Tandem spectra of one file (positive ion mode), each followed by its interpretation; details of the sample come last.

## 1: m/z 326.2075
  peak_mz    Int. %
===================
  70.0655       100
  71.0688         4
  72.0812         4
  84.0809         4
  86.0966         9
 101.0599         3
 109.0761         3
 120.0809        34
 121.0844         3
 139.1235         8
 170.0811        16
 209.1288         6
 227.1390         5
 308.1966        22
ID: Ion C16H28N3O4+, likely [M+H]+ of C16H27N3O4; structure open. (p = 0.85). Observed at 0.9 min.
Fragment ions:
- 308.1966 = C16H26N3O3+ (H2O lost)
- 227.1390 = C11H19N2O3+ (C5H9NO lost)
- 209.1288 = C11H17N2O2+
- 170.0811 = C8H12NO3+
- 139.1235 = C8H15N2+
- 120.0809 = C8H10N+
- 86.0966 = C5H12N+
- 72.0812 = C4H10N+
- 70.0655 = C4H8N+
Candidates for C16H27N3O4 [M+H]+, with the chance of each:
- Ile-Pro-Pro, CCC(C)C(N)C(=O)N1CCCC1C(=O)N1CCCC1C(=O)O 0.18
- Leu-Pro-Pro, CC(C)CC(N)C(=O)N1CCCC1C(=O)N1CCCC1C(=O)O 0.11
- Pro-Ile-Pro, CCC(C)C(NC(=O)C1CCCN1)C(=O)N1CCCC1C(=O)O 0.03
- other 0.68

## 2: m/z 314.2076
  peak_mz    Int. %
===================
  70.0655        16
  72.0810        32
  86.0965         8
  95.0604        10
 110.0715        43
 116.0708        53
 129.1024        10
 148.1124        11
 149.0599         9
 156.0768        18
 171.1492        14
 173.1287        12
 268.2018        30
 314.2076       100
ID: Ion C15H28N3O4+, likely [M+H]+ of C15H27N3O4; structure open. (p = 0.95). Observed at 1.1 min.
Fragment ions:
- 314.2076 = precursor
- 268.2018 = C14H26N3O2+ (CH2O2 lost)
- 173.1287 = C8H17N2O2+
- 171.1492 = C9H19N2O+
- 156.0768 = C6H10N3O2+
- 149.0599 = C9H9O2+
- 148.1124 = C10H14N+
- 129.1024 = C6H13N2O+
- 116.0708 = C5H10NO2+
- 110.0715 = C5H8N3+
- 95.0604 = C5H7N2+
- 86.0965 = C5H12N+
- 72.0810 = C4H10N+
- 70.0655 = C4H8N+
Candidates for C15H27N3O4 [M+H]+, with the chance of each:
- Val-Val-Pro, CC(C)C(N)C(=O)NC(C(=O)N1CCCC1C(=O)O)C(C)C 0.16
- other 0.84

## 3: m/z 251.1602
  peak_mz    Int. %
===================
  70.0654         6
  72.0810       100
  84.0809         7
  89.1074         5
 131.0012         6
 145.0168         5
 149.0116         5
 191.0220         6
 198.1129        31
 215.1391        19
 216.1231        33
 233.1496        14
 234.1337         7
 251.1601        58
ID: Ion C10H23N2O5+, likely [M+H]+ of C10H22N2O5; structure open. Class: Organooxygen compounds. (p = 0.98). Observed at 0.2 min.
Fragment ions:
- 251.1601 = precursor
- 234.1337 = C10H20NO5+ (NH3 lost)
- 233.1496 = C10H21N2O4+ (H2O lost)
- 216.1231 = C10H18NO4+ (H2O + NH3 lost)
- 215.1391 = C10H19N2O3+ (2 H2O lost)
- 198.1129 = C10H16NO3+ (2 H2O + NH3 lost)
- 89.1074 = C4H13N2+
- 84.0809 = C5H10N+
- 72.0810 = C4H10N+
- 70.0654 = C4H8N+
Candidates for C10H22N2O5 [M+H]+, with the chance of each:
- NCCCCNCC(=O)C(O)C(O)C(O)CO (in silico) 0.05
- NCCCCNC1C(O)OC(CO)C(O)C1O (in silico) 0.04
- NCCCCNCC1(O)OC(CO)C(O)C1O (in silico) 0.04
- NCCCCNC(C=O)C(O)C(O)C(O)CO (in silico) 0.03
- other 0.84

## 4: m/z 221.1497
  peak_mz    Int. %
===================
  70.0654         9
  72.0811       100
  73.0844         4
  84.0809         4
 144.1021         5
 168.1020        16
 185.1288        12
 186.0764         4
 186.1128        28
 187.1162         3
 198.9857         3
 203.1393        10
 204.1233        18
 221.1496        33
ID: Ion C9H21N2O4+, likely [M+H]+ of C9H20N2O4; structure open. Class: Organooxygen compounds. (p = 0.99). Observed at 0.2 min.
Fragment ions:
- 221.1496 = precursor
- 204.1233 = C9H18NO4+ (NH3 lost)
- 203.1393 = C9H19N2O3+ (H2O lost)
- 186.1128 = C9H16NO3+ (H2O + NH3 lost)
- 185.1288 = C9H17N2O2+ (2 H2O lost)
- 168.1020 = C9H14NO2+ (2 H2O + NH3 lost)
- 144.1021 = C7H14NO2+ (C2H7NO2 lost)
- 72.0811 = C4H10N+
- 70.0654 = C4H8N+
Candidates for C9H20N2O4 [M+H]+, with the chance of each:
- NCCCCNCC(=O)C(O)C(O)CO (in silico) 0.18
- 2-(4-aminobutylamino)oxane-3,4,5-triol, NCCCCNC1OCC(O)C(O)C1O 0.07
- other 0.75

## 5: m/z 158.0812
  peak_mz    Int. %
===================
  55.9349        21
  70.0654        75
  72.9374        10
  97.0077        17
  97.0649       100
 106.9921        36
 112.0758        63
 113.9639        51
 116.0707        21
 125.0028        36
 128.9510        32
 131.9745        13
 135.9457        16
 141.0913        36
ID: The ion is C7H12NO3+. Possibly formed in the source. (p = 1.00). Observed at 0.7 min.
Fragment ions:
- 116.0707 = C5H10NO2+ (C2H2O lost)
- 112.0758 = C6H10NO+ (CH2O2 lost)
- 97.0649 = C6H9O+ (CH3NO2 lost)
- 70.0654 = C4H8N+ (C3H4O3 lost)

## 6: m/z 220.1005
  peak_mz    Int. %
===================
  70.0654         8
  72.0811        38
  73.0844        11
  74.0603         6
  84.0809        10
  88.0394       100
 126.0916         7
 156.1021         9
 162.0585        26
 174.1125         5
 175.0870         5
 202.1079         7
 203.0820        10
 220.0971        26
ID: Ion C9H18NO3S+, likely [M+H]+ of C9H17NO3S; structure open. Class: Carboxylic acids and derivatives. (p = 0.96). Observed at 0.4 min.
Fragment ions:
- 174.1125 = C8H16NO3+ (CH2S lost)
- 162.0585 = C6H12NO2S+ (C3H6O lost)
- 156.1021 = C8H14NO2+ (CH4OS lost)
- 126.0916 = C7H12NO+ (C2H6O2S lost)
- 88.0394 = C3H6NO2+
- 84.0809 = C5H10N+
- 74.0603 = C3H8NO+
- 72.0811 = C4H10N+
- 70.0654 = C4H8N+

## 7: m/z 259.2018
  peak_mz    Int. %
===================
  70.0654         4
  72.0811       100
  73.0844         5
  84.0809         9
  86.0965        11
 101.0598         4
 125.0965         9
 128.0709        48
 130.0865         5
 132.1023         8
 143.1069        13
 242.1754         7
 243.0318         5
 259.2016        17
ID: Ion C13H27N2O3+, likely [M+H]+ of C13H26N2O3; structure open. (p = 0.96). Observed at 0.9 min.
Fragment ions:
- 259.2016 = precursor
- 242.1754 = C13H24NO3+ (NH3 lost)
- 143.1069 = C8H15O2+
- 132.1023 = C6H14NO2+
- 130.0865 = C6H12NO2+
- 128.0709 = C6H10NO2+
- 125.0965 = C8H13O+
- 101.0598 = C5H9O2+
- 86.0965 = C5H12N+
- 84.0809 = C5H10N+
- 72.0811 = C4H10N+
- 70.0654 = C4H8N+
Candidates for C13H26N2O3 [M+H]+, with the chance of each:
- NCCCCNC(=O)CCCCCCCC(=O)O (in silico) 0.15
- other 0.85

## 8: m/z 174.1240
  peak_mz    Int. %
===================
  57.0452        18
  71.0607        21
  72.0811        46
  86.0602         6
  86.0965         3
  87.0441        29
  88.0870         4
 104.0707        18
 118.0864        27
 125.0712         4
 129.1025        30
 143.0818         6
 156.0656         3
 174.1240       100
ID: Ion C7H16N3O2+, likely [M+H]+ of C7H15N3O2; structure open. Class: Carboxylic acids and derivatives. (p = 0.81). Observed at 0.3 min.
Fragment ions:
- 174.1240 = precursor
- 143.0818 = C6H11N2O2+ (CH5N lost)
- 129.1025 = C6H13N2O+ (CH3NO lost)
- 125.0712 = C6H9N2O+ (CH7NO lost)
- 118.0864 = C5H12NO2+ (C2H4N2 lost)
- 104.0707 = C4H10NO2+ (C3H6N2 lost)
- 88.0870 = C3H10N3+ (C4H6O2 lost)
- 87.0441 = C4H7O2+ (C3H9N3 lost)
- 86.0965 = C5H12N+ (C2H4N2O2 lost)
- 86.0602 = C4H8NO+ (C3H8N2O lost)
- 72.0811 = C4H10N+
- 71.0607 = C3H7N2+
- 57.0452 = C2H5N2+
Candidates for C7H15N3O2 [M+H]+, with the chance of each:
- CN=C(N)NC(C(=O)O)C(C)C (in silico) 0.05
- CN=C(NC)NCCCC(=O)O (in silico) 0.04
- NIO, CC(=N)NCCCC(N)C(=O)O 0.04
- other 0.87

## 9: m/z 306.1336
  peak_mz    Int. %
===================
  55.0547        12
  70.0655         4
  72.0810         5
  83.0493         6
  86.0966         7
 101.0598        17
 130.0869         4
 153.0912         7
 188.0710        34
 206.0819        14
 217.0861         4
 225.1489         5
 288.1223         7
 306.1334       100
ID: Tentative composition C16H20NO5+. (p = 0.74). Observed at 1.5 min.
Fragment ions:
- 306.1334 = precursor
- 288.1223 = C16H18NO4+ (H2O lost)
- 217.0861 = C13H13O3+ (C3H7NO2 lost)
- 206.0819 = C11H12NO3+
- 188.0710 = C11H10NO2+
- 153.0912 = C9H13O2+
- 130.0869 = C6H12NO2+
- 101.0598 = C5H9O2+
- 86.0966 = C5H12N+
- 83.0493 = C5H7O+
- 72.0810 = C4H10N+
- 70.0655 = C4H8N+
- 55.0547 = C4H7+

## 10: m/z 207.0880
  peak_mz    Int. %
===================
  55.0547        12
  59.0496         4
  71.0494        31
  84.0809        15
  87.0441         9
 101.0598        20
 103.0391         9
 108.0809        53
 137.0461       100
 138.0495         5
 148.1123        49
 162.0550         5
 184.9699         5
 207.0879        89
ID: Ion C9H11N4O2+, likely [M+H]+ of C9H10N4O2; structure open. (p = 0.92). Observed at 0.6 min.
Fragment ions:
- 207.0879 = precursor
- 137.0461 = C5H5N4O+ (C4H6O lost)
- 108.0809 = C7H10N+ (C2HN3O2 lost)
- 101.0598 = C5H9O2+
- 87.0441 = C4H7O2+
- 71.0494 = C4H7O+
- 59.0496 = C3H7O+
- 55.0547 = C4H7+

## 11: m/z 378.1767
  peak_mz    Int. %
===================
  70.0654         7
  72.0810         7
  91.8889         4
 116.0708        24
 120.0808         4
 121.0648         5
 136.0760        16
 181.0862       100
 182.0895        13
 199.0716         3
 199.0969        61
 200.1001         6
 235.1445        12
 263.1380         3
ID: The ion is C16H28NO9+. (p = 0.99). Observed at 1.6 min.
Fragment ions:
- 199.0969 = C10H15O4+
- 181.0862 = C10H13O3+
- 121.0648 = C8H9O+

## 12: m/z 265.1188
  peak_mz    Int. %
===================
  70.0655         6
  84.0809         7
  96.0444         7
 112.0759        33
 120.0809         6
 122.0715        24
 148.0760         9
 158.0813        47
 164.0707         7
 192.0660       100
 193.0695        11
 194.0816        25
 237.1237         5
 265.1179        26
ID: The ion is C13H17N2O4+. (p = 0.99). Observed at 1.4 min.
Fragment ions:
- 265.1179 = precursor
- 237.1237 = C12H17N2O3+ (CO lost)
- 194.0816 = C10H12NO3+ (C3H5NO lost)
- 192.0660 = C10H10NO3+ (C3H7NO lost)
- 164.0707 = C9H10NO2+
- 158.0813 = C7H12NO3+
- 148.0760 = C9H10NO+
- 120.0809 = C8H10N+
- 112.0759 = C6H10NO+
- 96.0444 = C5H6NO+
- 84.0809 = C5H10N+
- 70.0655 = C4H8N+

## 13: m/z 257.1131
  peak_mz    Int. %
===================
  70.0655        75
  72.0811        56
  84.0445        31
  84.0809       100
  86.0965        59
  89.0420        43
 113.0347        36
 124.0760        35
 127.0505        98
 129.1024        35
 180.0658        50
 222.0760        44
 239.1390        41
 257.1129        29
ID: The ion is C11H17N2O5+. (p = 0.94). Observed at 0.4 min.
Fragment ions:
- 257.1129 = precursor
- 222.0760 = C11H12NO4+ (H2O + NH3 lost)
- 180.0658 = C9H10NO3+ (C2H7NO2 lost)
- 129.1024 = C6H13N2O+
- 127.0505 = C5H7N2O2+
- 124.0760 = C7H10NO+
- 113.0347 = C4H5N2O2+
- 86.0965 = C5H12N+
- 84.0809 = C5H10N+
- 84.0445 = C4H6NO+
- 72.0811 = C4H10N+
- 70.0655 = C4H8N+

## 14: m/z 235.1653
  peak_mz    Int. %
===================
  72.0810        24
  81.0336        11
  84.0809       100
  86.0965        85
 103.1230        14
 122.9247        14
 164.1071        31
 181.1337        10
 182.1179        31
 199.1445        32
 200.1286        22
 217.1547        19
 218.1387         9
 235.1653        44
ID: Ion C10H23N2O4+, likely [M+H]+ of C10H22N2O4; structure open. Class: Organooxygen compounds. (p = 0.97). Observed at 0.2 min.
Fragment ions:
- 235.1653 = precursor
- 218.1387 = C10H20NO4+ (NH3 lost)
- 217.1547 = C10H21N2O3+ (H2O lost)
- 200.1286 = C10H18NO3+ (H2O + NH3 lost)
- 199.1445 = C10H19N2O2+ (2 H2O lost)
- 182.1179 = C10H16NO2+ (2 H2O + NH3 lost)
- 181.1337 = C10H17N2O+ (3 H2O lost)
- 164.1071 = C10H14NO+ (H9NO3 lost)
- 103.1230 = C5H15N2+
- 86.0965 = C5H12N+
- 84.0809 = C5H10N+
- 81.0336 = C5H5O+
- 72.0810 = C4H10N+
Candidates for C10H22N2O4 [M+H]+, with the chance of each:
- 1-(5-aminopentylamino)-3,4,5-trihydroxypentan-2-one, NCCCCCNCC(=O)C(O)C(O)CO 0.39
- NCCCCCNCC1OC(O)C(O)C1O (in silico) 0.03
- other 0.58

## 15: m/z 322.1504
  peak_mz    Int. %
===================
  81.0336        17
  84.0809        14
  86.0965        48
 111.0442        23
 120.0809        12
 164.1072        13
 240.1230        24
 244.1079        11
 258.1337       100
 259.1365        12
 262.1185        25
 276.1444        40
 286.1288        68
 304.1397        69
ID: Ion C13H24NO8+, likely [M+H]+ of C13H23NO8; structure open. Class: Carboxylic acids and derivatives. (p = 0.98). Observed at 0.6 min.
Fragment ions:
- 304.1397 = C13H22NO7+ (H2O lost)
- 286.1288 = C13H20NO6+ (2 H2O lost)
- 276.1444 = C12H22NO6+ (CH2O2 lost)
- 258.1337 = C12H20NO5+ (CH2O2 + H2O lost)
- 240.1230 = C12H18NO4+ (CH6O4 lost)
- 164.1072 = C10H14NO+
- 120.0809 = C8H10N+
- 111.0442 = C6H7O2+
- 86.0965 = C5H12N+
- 84.0809 = C5H10N+
- 81.0336 = C5H5O+

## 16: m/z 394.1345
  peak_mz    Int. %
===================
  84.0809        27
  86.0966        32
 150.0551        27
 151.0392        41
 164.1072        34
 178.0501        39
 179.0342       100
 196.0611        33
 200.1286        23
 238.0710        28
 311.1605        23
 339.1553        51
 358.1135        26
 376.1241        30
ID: Ion C15H24NO11+, likely [M+H]+ of C15H23NO11; structure open. (p = 0.99). Observed at 0.4 min.
Fragment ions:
- 376.1241 = C15H22NO10+ (H2O lost)
- 358.1135 = C15H20NO9+ (2 H2O lost)
- 200.1286 = C10H18NO3+
- 196.0611 = C9H10NO4+
- 179.0342 = C9H7O4+
- 178.0501 = C9H8NO3+
- 164.1072 = C10H14NO+
- 151.0392 = C8H7O3+
- 150.0551 = C8H8NO2+
- 86.0966 = C5H12N+
- 84.0809 = C5H10N+
Candidates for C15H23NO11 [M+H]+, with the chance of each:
- CC(=O)NC1C(O)CC(O)(C(=O)O)OC1C(OC(C)=O)C(O)COC(C)=O 0.13
- CC(=O)NC(C(O)CC(=O)C(=O)O)C(O)C(OC(C)=O)C(O)COC(C)=O 0.05
- CC(=O)NC1C(O)CC(O)(C(=O)O)OC1C(O)C(COC(C)=O)OC(C)=O 0.04
- other 0.78

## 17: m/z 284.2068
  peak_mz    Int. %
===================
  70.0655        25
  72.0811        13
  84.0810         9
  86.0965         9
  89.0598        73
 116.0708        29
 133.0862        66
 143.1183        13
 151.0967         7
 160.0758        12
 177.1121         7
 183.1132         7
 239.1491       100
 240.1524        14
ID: The ion is C12H30NO6+. Class: Organooxygen compounds. (p = 0.98). Observed at 1.0 min.
Fragment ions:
- 239.1491 = C10H23O6+ (C2H7N lost)
- 151.0967 = C6H15O4+
- 133.0862 = C6H13O3+
- 89.0598 = C4H9O2+

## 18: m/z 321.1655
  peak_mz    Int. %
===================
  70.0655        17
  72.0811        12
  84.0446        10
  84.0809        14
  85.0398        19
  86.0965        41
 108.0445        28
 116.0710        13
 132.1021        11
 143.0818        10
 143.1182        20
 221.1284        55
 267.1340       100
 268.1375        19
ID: Ion C13H25N2O7+, likely [M+H]+ of C13H24N2O7; structure open. (p = 0.92). Observed at 0.8 min.
Fragment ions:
- 267.1340 = C13H19N2O4+ (3 H2O lost)
- 221.1284 = C12H17N2O2+
- 143.1182 = C7H15N2O+
- 143.0818 = C6H11N2O2+
- 132.1021 = C6H14NO2+
- 116.0710 = C5H10NO2+
- 108.0445 = C6H6NO+
- 86.0965 = C5H12N+
- 85.0398 = C3H5N2O+
- 84.0809 = C5H10N+
- 84.0446 = C4H6NO+
- 72.0811 = C4H10N+
- 70.0655 = C4H8N+

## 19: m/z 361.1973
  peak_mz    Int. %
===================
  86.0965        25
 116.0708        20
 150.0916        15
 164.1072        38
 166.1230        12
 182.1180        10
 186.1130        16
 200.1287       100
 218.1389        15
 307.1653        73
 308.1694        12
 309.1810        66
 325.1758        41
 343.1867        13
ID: Ion C16H29N2O7+, likely [M+H]+ of C16H28N2O7; structure open. (p = 0.81). Observed at 1.2 min.
Fragment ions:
- 343.1867 = C16H27N2O6+ (H2O lost)
- 325.1758 = C16H25N2O5+ (2 H2O lost)
- 307.1653 = C16H23N2O4+ (3 H2O lost)
- 218.1389 = C10H20NO4+
- 200.1287 = C10H18NO3+
- 186.1130 = C9H16NO3+
- 182.1180 = C10H16NO2+
- 166.1230 = C10H16NO+
- 164.1072 = C10H14NO+
- 150.0916 = C9H12NO+
- 116.0708 = C5H10NO2+
- 86.0965 = C5H12N+

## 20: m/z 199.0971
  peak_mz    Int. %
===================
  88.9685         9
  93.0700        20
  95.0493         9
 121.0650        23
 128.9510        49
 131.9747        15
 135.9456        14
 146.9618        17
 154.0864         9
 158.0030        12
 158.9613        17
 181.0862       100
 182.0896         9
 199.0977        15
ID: Ion C10H15O4+, likely [M+H]+ of C10H14O4; structure open. (p = 0.92). Observed at 1.5 min.
Fragment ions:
- 199.0977 = precursor
- 181.0862 = C10H13O3+ (H2O lost)
- 121.0650 = C8H9O+ (C2H6O3 lost)
- 95.0493 = C6H7O+
- 93.0700 = C7H9+

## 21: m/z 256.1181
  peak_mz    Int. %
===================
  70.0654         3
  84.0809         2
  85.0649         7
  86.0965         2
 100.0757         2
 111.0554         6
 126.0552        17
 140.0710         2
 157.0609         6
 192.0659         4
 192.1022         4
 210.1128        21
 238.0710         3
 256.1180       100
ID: Ion C12H18NO5+, likely [M+H]+ of C12H17NO5; structure open. (p = 0.77). Observed at 0.6 min.
Fragment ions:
- 256.1180 = precursor
- 210.1128 = C11H16NO3+ (CH2O2 lost)
- 192.1022 = C11H14NO2+ (CH2O2 + H2O lost)
- 192.0659 = C10H10NO3+ (C2H8O2 lost)
- 140.0710 = C7H10NO2+
- 126.0552 = C6H8NO2+
- 100.0757 = C5H10NO+
- 86.0965 = C5H12N+
- 85.0649 = C5H9O+
- 84.0809 = C5H10N+
- 70.0654 = C4H8N+

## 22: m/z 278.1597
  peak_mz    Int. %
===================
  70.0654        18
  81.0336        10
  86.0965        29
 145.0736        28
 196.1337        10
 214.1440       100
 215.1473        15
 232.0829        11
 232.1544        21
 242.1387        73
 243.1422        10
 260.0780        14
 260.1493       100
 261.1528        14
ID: Tentative composition C12H24NO6+. (p = 0.54). Observed at 0.5 min.
Fragment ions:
- 260.1493 = C12H22NO5+ (H2O lost)
- 242.1387 = C12H20NO4+ (2 H2O lost)
- 232.1544 = C11H22NO4+ (CH2O2 lost)
- 214.1440 = C11H20NO3+ (CH2O2 + H2O lost)
- 196.1337 = C11H18NO2+ (CH6O4 lost)
- 86.0965 = C5H12N+
- 81.0336 = C5H5O+
- 70.0654 = C4H8N+

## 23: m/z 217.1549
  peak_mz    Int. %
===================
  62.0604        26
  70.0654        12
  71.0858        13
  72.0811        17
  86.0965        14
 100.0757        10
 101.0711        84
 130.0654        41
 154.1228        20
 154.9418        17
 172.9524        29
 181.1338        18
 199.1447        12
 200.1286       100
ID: The ion is C10H21N2O3+. (p = 0.95). Observed at 1.1 min.
Fragment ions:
- 200.1286 = C10H18NO3+ (NH3 lost)
- 199.1447 = C10H19N2O2+ (H2O lost)
- 181.1338 = C10H17N2O+ (2 H2O lost)
- 154.1228 = C9H16NO+ (CH5NO2 lost)
- 101.0711 = C4H9N2O+
- 100.0757 = C5H10NO+
- 86.0965 = C5H12N+
- 72.0811 = C4H10N+
- 71.0858 = C5H11+
- 70.0654 = C4H8N+
- 62.0604 = C2H8NO+

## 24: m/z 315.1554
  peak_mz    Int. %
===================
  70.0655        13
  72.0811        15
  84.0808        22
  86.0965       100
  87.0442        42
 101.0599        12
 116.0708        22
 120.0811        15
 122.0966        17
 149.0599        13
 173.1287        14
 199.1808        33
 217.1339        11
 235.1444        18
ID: Tentative composition C14H23N2O6+. (p = 0.86). Observed at 1.4 min.
Fragment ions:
- 235.1444 = C13H19N2O2+ (CH4O4 lost)
- 217.1339 = C13H17N2O+ (CH6O5 lost)
- 199.1808 = C11H23N2O+
- 173.1287 = C8H17N2O2+
- 149.0599 = C9H9O2+
- 122.0966 = C8H12N+
- 120.0811 = C8H10N+
- 116.0708 = C5H10NO2+
- 101.0599 = C5H9O2+
- 87.0442 = C4H7O2+
- 86.0965 = C5H12N+
- 84.0808 = C5H10N+
- 72.0811 = C4H10N+
- 70.0655 = C4H8N+

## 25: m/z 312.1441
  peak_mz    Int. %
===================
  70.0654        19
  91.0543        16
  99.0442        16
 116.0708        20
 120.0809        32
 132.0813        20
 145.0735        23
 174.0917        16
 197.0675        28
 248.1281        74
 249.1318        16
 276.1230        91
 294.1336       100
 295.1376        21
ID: Ion C15H22NO6+, likely [M+H]+ of C15H21NO6; structure open. (p = 0.95). Observed at 0.9 min.
Fragment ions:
- 294.1336 = C15H20NO5+ (H2O lost)
- 276.1230 = C15H18NO4+ (2 H2O lost)
- 248.1281 = C14H18NO3+ (CH2O2 + H2O lost)
- 197.0675 = C9H11NO4+•
- 174.0917 = C11H12NO+
- 132.0813 = C9H10N+
- 120.0809 = C8H10N+
- 116.0708 = C5H10NO2+
- 99.0442 = C5H7O2+
- 91.0543 = C7H7+
- 70.0654 = C4H8N+
Candidates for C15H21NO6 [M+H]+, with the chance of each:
- CC1OC(O)(CNC(Cc2ccccc2)C(=O)O)C(O)C1O (in silico) 0.13
- other 0.87

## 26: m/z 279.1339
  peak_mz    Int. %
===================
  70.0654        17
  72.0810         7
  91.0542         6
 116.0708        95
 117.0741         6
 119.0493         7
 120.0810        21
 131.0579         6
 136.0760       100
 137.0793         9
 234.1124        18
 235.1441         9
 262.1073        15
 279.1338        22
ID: Ion C14H19N2O4+, likely [M+H]+ of C14H18N2O4; structure open. Class: Carboxylic acids and derivatives. (p = 0.96). Observed at 0.7 min.
Fragment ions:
- 279.1338 = precursor
- 262.1073 = C14H16NO4+ (NH3 lost)
- 235.1441 = C13H19N2O2+ (CO2 lost)
- 234.1124 = C13H16NO3+ (CH3NO lost)
- 136.0760 = C8H10NO+
- 120.0810 = C8H10N+
- 119.0493 = C8H7O+
- 116.0708 = C5H10NO2+
- 91.0542 = C7H7+
- 72.0810 = C4H10N+
- 70.0654 = C4H8N+
Candidates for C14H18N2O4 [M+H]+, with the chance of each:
- tyrosyl-proline, NC(Cc1ccc(O)cc1)C(=O)N1CCCC1C(=O)O 0.30
- prolyltyrosine, O=C(O)C(Cc1ccc(O)cc1)NC(=O)C1CCCN1 0.03
- other 0.67

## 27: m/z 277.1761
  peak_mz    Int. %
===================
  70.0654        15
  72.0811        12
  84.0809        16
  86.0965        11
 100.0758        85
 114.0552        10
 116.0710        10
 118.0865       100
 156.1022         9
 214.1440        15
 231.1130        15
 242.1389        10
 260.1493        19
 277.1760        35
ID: Ion C12H25N2O5+, likely [M+H]+ of C12H24N2O5; structure open. Class: Carboxylic acids and derivatives. (p = 0.96). Observed at 0.8 min.
Fragment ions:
- 277.1760 = precursor
- 260.1493 = C12H22NO5+ (NH3 lost)
- 242.1389 = C12H20NO4+ (H2O + NH3 lost)
- 214.1440 = C11H20NO3+ (CH5NO2 lost)
- 156.1022 = C8H14NO2+
- 118.0865 = C5H12NO2+
- 116.0710 = C5H10NO2+
- 114.0552 = C5H8NO2+
- 100.0758 = C5H10NO+
- 86.0965 = C5H12N+
- 84.0809 = C5H10N+
- 72.0811 = C4H10N+
- 70.0654 = C4H8N+

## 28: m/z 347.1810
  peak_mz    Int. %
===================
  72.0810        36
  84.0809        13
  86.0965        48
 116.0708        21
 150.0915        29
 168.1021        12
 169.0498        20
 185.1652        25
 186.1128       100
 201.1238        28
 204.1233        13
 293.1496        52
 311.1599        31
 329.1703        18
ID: Ion C15H27N2O7+, likely [M+H]+ of C15H26N2O7; structure open. Class: Carboxylic acids and derivatives. (p = 0.74). Observed at 0.6 min.
Fragment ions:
- 329.1703 = C15H25N2O6+ (H2O lost)
- 311.1599 = C15H23N2O5+ (2 H2O lost)
- 293.1496 = C15H21N2O4+ (3 H2O lost)
- 204.1233 = C9H18NO4+
- 201.1238 = C9H17N2O3+
- 186.1128 = C9H16NO3+
- 185.1652 = C10H21N2O+
- 169.0498 = C8H9O4+
- 168.1021 = C9H14NO2+
- 150.0915 = C9H12NO+
- 116.0708 = C5H10NO2+
- 86.0965 = C5H12N+
- 84.0809 = C5H10N+
- 72.0810 = C4H10N+

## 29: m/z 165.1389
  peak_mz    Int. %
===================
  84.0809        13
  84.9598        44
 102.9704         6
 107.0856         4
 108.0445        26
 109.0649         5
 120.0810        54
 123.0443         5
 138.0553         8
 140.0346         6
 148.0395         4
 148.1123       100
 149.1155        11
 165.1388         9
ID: The ion is C10H17N2+. (p = 0.99). Observed at 0.7 min.
Fragment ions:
- 165.1388 = precursor
- 148.1123 = C10H14N+ (NH3 lost)
- 120.0810 = C8H10N+ (C2H7N lost)
- 107.0856 = C8H11+ (C2H6N2 lost)
- 84.0809 = C5H10N+ (C5H7N lost)
Candidates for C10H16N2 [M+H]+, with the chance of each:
- 2-(1-methylpyrrol-2-yl)piperidine, Cn1cccc1C1CCCCN1 0.14
- other 0.86

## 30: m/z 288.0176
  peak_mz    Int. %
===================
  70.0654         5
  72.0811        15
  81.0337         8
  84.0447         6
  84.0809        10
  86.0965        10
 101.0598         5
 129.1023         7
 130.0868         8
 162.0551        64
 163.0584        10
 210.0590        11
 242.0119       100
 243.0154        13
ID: Ion C10H10NO7S+, likely [M+H]+ of C10H9NO7S; structure open. (p = 0.92). Observed at 1.3 min.
Fragment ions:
- 242.0119 = C9H8NO5S+ (CH2O2 lost)
- 162.0551 = C9H8NO2+
- 84.0447 = C4H6NO+
- 81.0337 = C5H5O+
Candidates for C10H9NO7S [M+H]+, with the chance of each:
- O=C(O)CC1C(=O)Nc2ccc(OS(=O)(=O)O)cc21 (in silico) 0.14
- other 0.86

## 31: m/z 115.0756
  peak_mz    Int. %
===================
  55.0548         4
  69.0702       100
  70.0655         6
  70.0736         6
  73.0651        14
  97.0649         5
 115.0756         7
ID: Ion C6H11O2+, likely [M+H]+ of C6H10O2; structure open. Class: Lactones. (p = 0.99). Observed at 0.8 min.
Fragment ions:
- 115.0756 = precursor
- 97.0649 = C6H9O+ (H2O lost)
- 73.0651 = C4H9O+ (C2H2O lost)
- 69.0702 = C5H9+ (CH2O2 lost)
Candidates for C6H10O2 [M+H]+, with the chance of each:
- Caprolactone, O=C1CCCCCO1 0.31
- 5-Hexanolide, CC1CCCC(=O)O1 0.05
- Gamma-Caprolactone, CCC1CCC(=O)O1 0.04
- other 0.60

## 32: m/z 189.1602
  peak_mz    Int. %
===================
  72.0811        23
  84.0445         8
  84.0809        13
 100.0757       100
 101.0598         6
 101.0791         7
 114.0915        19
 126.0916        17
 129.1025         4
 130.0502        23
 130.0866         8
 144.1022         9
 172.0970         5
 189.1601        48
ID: The ion is C9H21N2O2+. (p = 0.94). Observed at 0.3 min.
Fragment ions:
- 189.1601 = precursor
- 144.1022 = C7H14NO2+ (C2H7N lost)
- 130.0866 = C6H12NO2+ (C3H9N lost)
- 129.1025 = C6H13N2O+ (C3H8O lost)
- 126.0916 = C7H12NO+ (C2H9NO lost)
- 114.0915 = C6H12NO+ (C3H9NO lost)
- 101.0598 = C5H9O2+ (C4H12N2 lost)
- 100.0757 = C5H10NO+ (C4H11NO lost)
- 84.0809 = C5H10N+
- 84.0445 = C4H6NO+
- 72.0811 = C4H10N+

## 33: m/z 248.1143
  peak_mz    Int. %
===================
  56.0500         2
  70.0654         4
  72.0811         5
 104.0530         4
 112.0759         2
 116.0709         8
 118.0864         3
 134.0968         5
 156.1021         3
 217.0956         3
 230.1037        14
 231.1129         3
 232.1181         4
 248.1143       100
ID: Tentative composition C11H14N5O2+. (p = 0.59). Observed at 0.8 min.
Fragment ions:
- 248.1143 = precursor
- 230.1037 = C11H12N5O+ (H2O lost)
- 217.0956 = C10H11N5O+•
- 134.0968 = C9H12N+
- 116.0709 = C5H10NO2+
- 112.0759 = C6H10NO+
- 72.0811 = C4H10N+
- 70.0654 = C4H8N+
- 56.0500 = C3H6N+

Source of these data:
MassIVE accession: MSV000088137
